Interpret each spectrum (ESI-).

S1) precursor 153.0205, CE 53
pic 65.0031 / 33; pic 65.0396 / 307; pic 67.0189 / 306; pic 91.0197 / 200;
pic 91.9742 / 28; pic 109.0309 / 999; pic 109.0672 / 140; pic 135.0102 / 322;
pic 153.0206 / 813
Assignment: C7H5O4-; most likely C7H6O4 as [M-H]-. No structure assigned. It comes off at 1.0 min.
Chance of each structure for C7H6O4 [M-H]-: 3,5-dihydroxybenzoic acid, O=C(O)c1cc(O)cc(O)c1 (0.13); 2,4-Dihydroxybenzoic acid, O=C(O)c1ccc(O)cc1O (0.08); 2,6-Dihydroxybenzoic acid, O=C(O)c1c(O)cccc1O (0.07); something else (0.72)
Peaks: 153.0206 C7H5O4- precursor; 109.0309 C6H5O2- (loss of CO2); 67.0189 C4H3O- (loss of C3H2O3); 65.0396 C5H5- (loss of C2O4)

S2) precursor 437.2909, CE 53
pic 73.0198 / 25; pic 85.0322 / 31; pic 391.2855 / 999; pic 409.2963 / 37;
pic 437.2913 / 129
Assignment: The ion is C25H41O6-. Likely class: Steroids and steroid derivatives. It comes off at 1.0 min.
Peaks: 437.2913 C25H41O6- precursor; 391.2855 C24H39O4- (loss of CH2O2)

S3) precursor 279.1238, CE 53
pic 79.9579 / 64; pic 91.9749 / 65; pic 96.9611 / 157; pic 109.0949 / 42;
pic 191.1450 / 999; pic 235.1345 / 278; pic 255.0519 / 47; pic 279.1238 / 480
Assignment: C15H19O5-; most likely C15H20O5 as [M-H]-. No structure assigned. It comes off at 1.0 min.
Peaks: 279.1238 C15H19O5- precursor; 235.1345 C14H19O3- (loss of CO2); 191.1450 C13H19O- (loss of C2O4)

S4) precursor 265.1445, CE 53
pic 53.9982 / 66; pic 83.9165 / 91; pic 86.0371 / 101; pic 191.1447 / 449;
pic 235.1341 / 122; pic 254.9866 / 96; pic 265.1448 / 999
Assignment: C15H21O4-; most likely C15H22O4 as [M-H]-. No structure assigned. Likely class: Prenol lipids. It comes off at 1.2 min.
Chance of each structure for C15H22O4 [M-H]-: CC1C(=O)CC2C3CCC(C(=O)O)C12CC3(C)CO (0.45); something else (0.55)
Peaks: 265.1448 C15H21O4- precursor; 235.1341 C14H19O3- (loss of CH2O); 191.1447 C13H19O- (loss of C2H2O3)

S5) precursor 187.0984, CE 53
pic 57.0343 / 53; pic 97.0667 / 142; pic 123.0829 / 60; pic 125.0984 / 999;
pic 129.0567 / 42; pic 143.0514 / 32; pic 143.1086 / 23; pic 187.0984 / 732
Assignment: Best structure, with high confidence: Azelaic acid, O=C(O)CCCCCCCC(=O)O (C9H16O4, [M-H]-). Likely class: Fatty Acyls. It comes off at 1.4 min.
Chance of each structure for C9H16O4 [M-H]-: Azelaic acid, O=C(O)CCCCCCCC(=O)O (0.90); something else (0.10)
Peaks: 187.0984 C9H15O4- precursor; 129.0567 C6H9O3- (loss of C3H6O); 125.0984 C8H13O- (loss of CH2O3); 123.0829 C8H11O- (loss of CH2O2 + H2O); 97.0667 C6H9O- (loss of C3H6O3); 57.0343 C3H5O-

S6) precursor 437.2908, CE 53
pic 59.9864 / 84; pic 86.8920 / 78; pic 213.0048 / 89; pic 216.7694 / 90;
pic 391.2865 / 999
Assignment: The ion is C25H41O6-. It comes off at 1.4 min.
Peaks: 391.2865 C24H39O4- (loss of CH2O2)

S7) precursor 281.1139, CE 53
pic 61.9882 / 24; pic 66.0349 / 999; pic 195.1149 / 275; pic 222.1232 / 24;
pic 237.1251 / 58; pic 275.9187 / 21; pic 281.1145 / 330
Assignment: Best formula C13H18N2O5 as [M-H]-; not identified further. It comes off at 1.7 min.
Peaks: 281.1145 C13H17N2O5- precursor; 237.1251 C12H17N2O3- (loss of CO2); 195.1149 C10H15N2O2- (loss of C3H2O3); 66.0349 C4H4N-

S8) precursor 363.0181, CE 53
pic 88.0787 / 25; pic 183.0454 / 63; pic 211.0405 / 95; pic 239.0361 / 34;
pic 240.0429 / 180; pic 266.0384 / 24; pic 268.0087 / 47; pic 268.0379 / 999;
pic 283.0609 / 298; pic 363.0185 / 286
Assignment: C16H11O8S-; most likely C16H12O8S as [M-H]-. No structure assigned. It comes off at 1.8 min.
Peaks: 363.0185 C16H11O8S- precursor; 268.0379 C15H8O5-•; 240.0429 C14H8O4-•; 211.0405 C13H7O3-; 183.0454 C12H7O2-

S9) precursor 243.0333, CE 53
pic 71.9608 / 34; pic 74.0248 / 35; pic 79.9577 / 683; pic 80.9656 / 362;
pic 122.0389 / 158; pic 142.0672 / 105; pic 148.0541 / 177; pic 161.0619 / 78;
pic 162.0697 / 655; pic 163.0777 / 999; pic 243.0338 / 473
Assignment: The ion is C10H11O5S-. Likely class: Organic sulfuric acids and derivatives. It comes off at 2.0 min.
Peaks: 243.0338 C10H11O5S- precursor; 163.0777 C10H11O2- (loss of SO3); 162.0697 C10H10O2-•; 161.0619 C10H9O2- (loss of H2O3S); 148.0541 C9H8O2-•; 80.9656 HO3S-

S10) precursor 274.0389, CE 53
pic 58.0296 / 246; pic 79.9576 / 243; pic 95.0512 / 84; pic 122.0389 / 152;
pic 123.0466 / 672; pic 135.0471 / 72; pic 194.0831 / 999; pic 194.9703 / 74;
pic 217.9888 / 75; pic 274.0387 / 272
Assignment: C10H12NO6S-; most likely C10H13NO6S as [M-H]-. No structure assigned. Likely class: Organic sulfuric acids and derivatives. It comes off at 2.0 min.
Chance of each structure for C10H13NO6S [M-H]-: CC(=O)NCCc1ccc(OS(=O)(=O)O)c(O)c1 (in silico) (0.06); CC(=O)NCCc1ccc(O)c(OS(=O)(=O)O)c1 (in silico) (0.05); something else (0.89)
Peaks: 274.0387 C10H12NO6S- precursor; 194.0831 C10H12NO3- (loss of SO3); 95.0512 C6H7O-; 58.0296 C2H4NO-

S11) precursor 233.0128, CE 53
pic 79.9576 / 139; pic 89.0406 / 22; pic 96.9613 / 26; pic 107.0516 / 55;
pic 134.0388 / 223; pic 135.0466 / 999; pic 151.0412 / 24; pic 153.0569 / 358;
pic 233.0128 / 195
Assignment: C8H9O6S-; most likely C8H10O6S as [M-H]-. No structure assigned. Likely class: Organic sulfuric acids and derivatives. It comes off at 2.3 min.
Chance of each structure for C8H10O6S [M-H]-: CC(O)c1ccc(O)c(OS(=O)(=O)O)c1 (in silico) (0.13); CC(O)c1ccc(OS(=O)(=O)O)c(O)c1 (in silico) (0.04); something else (0.83)
Peaks: 233.0128 C8H9O6S- precursor; 153.0569 C8H9O3- (loss of SO3); 135.0466 C8H7O2- (loss of H2O4S); 134.0388 C8H6O2-•; 107.0516 C7H7O-

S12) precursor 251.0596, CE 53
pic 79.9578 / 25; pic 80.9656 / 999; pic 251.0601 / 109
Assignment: C9H15O6S-; most likely C9H16O6S as [M-H]-. No structure assigned. It comes off at 2.4 min.
Peaks: 251.0601 C9H15O6S- precursor; 80.9656 HO3S-

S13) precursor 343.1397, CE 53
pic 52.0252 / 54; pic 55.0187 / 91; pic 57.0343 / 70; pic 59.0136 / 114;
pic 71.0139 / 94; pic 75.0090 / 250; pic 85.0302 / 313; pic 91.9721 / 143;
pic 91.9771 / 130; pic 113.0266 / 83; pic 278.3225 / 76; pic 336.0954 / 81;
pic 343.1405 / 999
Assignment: C16H23O8-; most likely C16H24O8 as [M-H]-. No structure assigned. It comes off at 2.6 min.
Peaks: 343.1405 C16H23O8- precursor; 85.0302 C4H5O2-; 75.0090 C2H3O3-; 71.0139 C3H3O2-; 59.0136 C2H3O2-; 57.0343 C3H5O-; 55.0187 C3H3O-

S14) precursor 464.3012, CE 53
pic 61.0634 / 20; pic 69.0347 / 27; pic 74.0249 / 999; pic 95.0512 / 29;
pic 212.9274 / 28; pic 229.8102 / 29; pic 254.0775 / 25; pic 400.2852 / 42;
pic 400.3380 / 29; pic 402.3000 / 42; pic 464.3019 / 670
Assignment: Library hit: glycocholic acid; C26H43NO6; [M-H]-; C1CC(C(C)CCC(=O)NCC(=O)O)C2(C)C(O)CC3C(C(O)CC4CC(O)CCC43C)C12. Belongs to Lipids and lipid-like molecules > Steroids and steroid derivatives. It comes off at 2.9 min.
Peaks: 464.3019 C26H42NO6- precursor; 95.0512 C6H7O-; 74.0249 C2H4NO2- glycinate; 69.0347 C4H5O-

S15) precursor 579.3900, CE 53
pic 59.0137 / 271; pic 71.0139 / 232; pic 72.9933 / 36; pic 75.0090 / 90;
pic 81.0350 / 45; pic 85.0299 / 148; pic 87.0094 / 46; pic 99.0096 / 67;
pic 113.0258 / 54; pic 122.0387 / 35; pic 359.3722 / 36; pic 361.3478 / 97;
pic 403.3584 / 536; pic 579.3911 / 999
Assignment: C33H55O8-; most likely C33H56O8 as [M-H]-. No structure assigned. It comes off at 2.9 min.
Chance of each structure for C33H56O8 [M-H]-: CCCCCCCCCCCCCCCCCCCCCc1cc(O)cc(OC2OC(C(=O)O)C(O)C(O)C2O)c1 (in silico) (0.19); something else (0.81)
Peaks: 579.3911 C33H55O8- precursor; 403.3584 C27H47O2-; 361.3478 C25H45O-; 99.0096 C4H3O3-; 87.0094 C3H3O3-; 85.0299 C4H5O2-; 81.0350 C5H5O-; 75.0090 C2H3O3-; 72.9933 C2HO3-; 71.0139 C3H3O2-; 59.0137 C2H3O2-

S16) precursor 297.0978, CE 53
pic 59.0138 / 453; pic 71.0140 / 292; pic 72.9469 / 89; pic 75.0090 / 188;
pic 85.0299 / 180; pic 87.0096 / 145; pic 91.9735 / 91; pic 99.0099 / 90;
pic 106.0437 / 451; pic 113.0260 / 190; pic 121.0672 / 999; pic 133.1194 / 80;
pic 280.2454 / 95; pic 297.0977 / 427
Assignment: C14H17O7-; most likely C14H18O7 as [M-H]-. No structure assigned. Likely class: Organooxygen compounds. It comes off at 3.3 min.
Chance of each structure for C14H18O7 [M-H]-: 4-ethylphenol glucuronide, CCc1ccc(OC2OC(C(=O)O)C(O)C(O)C2O)cc1 (0.17); 6-(3-ethylphenoxy)-3,4,5-trihydroxyoxane-2-carboxylic acid, CCc1cccc(OC2OC(C(=O)O)C(O)C(O)C2O)c1 (0.05); CCc1ccccc1OC1OC(C(=O)O)C(O)C(O)C1O (in silico) (0.03); something else (0.75)
Peaks: 297.0977 C14H17O7- precursor; 121.0672 C8H9O-; 106.0437 C7H6O-•; 99.0099 C4H3O3-; 87.0096 C3H3O3-; 85.0299 C4H5O2-; 75.0090 C2H3O3-; 71.0140 C3H3O2-; 59.0138 C2H3O2-

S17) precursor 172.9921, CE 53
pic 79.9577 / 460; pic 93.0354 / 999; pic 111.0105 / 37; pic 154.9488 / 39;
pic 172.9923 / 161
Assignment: Best structure, with high confidence: Phenylsulfate, O=S(=O)(O)Oc1ccccc1 (C6H6O4S, [M-H]-). It comes off at 3.4 min.
Chance of each structure for C6H6O4S [M-H]-: Phenylsulfate, O=S(=O)(O)Oc1ccccc1 (0.91); something else (0.09)
Peaks: 172.9923 C6H5O4S- precursor; 93.0354 C6H5O- (loss of SO3)

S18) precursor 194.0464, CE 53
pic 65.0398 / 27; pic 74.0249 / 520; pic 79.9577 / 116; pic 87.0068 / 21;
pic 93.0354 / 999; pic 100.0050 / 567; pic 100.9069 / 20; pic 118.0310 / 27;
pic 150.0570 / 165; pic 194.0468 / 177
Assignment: Level 2: 4-Hydroxyhippuric acid | C9H9NO4 | [M-H]- | c1cc(O)ccc1C(=O)NCC(=O)O. Belongs to Benzene and substituted derivatives. It comes off at 3.5 min.
Peaks: 194.0468 C9H8NO4- precursor; 150.0570 C8H8NO2- (loss of CO2); 118.0310 C7H4NO- (loss of C2H4O3); 100.0050 C3H2NO3- (loss of C6H6O); 93.0354 C6H5O-; 74.0249 C2H4NO2- glycinate; 65.0398 C5H5-

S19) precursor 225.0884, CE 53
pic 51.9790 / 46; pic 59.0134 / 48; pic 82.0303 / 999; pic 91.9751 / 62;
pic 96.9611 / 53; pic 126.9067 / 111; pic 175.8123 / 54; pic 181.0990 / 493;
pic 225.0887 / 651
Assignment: C10H13N2O4-; most likely C10H14N2O4 as [M-H]-. No structure assigned. Likely class: Carboxylic acids and derivatives. It comes off at 3.5 min.
Chance of each structure for C10H14N2O4 [M-H]-: PyroGlu-Pro, O=C1CCC(C(=O)N2CCCC2C(=O)O)N1 (0.45); O=C(O)C1CCC(=O)N1C(=O)C1CCCN1 (0.09); CC1NC(C(=O)N2CCCC2C(=O)O)=CO1 (0.05); Cc1ocnc1C(=O)NC(C(=O)O)C(C)C (0.04); Cc1coc(C(=O)NC(C(=O)O)C(C)C)n1 (0.04); something else (0.33)
Peaks: 225.0887 C10H13N2O4- precursor; 181.0990 C9H13N2O2- (loss of CO2); 82.0303 C4H4NO-; 59.0134 C2H3O2-

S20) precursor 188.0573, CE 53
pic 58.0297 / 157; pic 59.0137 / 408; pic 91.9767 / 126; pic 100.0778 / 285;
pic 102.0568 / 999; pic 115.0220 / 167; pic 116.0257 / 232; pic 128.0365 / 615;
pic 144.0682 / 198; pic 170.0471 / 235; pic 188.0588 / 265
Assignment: The ion is C7H10NO5-. Likely class: Carboxylic acids and derivatives. It comes off at 3.8 min.
Peaks: 188.0588 C7H10NO5- precursor; 170.0471 C7H8NO4- (loss of H2O); 128.0365 C5H6NO3- (loss of C2H4O2); 102.0568 C4H8NO2- (loss of C3H2O3); 100.0778 C5H10NO- (loss of C2O4); 59.0137 C2H3O2-; 58.0297 C2H4NO-

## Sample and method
Organism: Rattus norvegicus
MS platform: Thermo Q Exactive Orbitrap
Treatment: vehicle (saline)
Time: 3 weeks treatment
Health: control (group housed)
Material: serum
Sample: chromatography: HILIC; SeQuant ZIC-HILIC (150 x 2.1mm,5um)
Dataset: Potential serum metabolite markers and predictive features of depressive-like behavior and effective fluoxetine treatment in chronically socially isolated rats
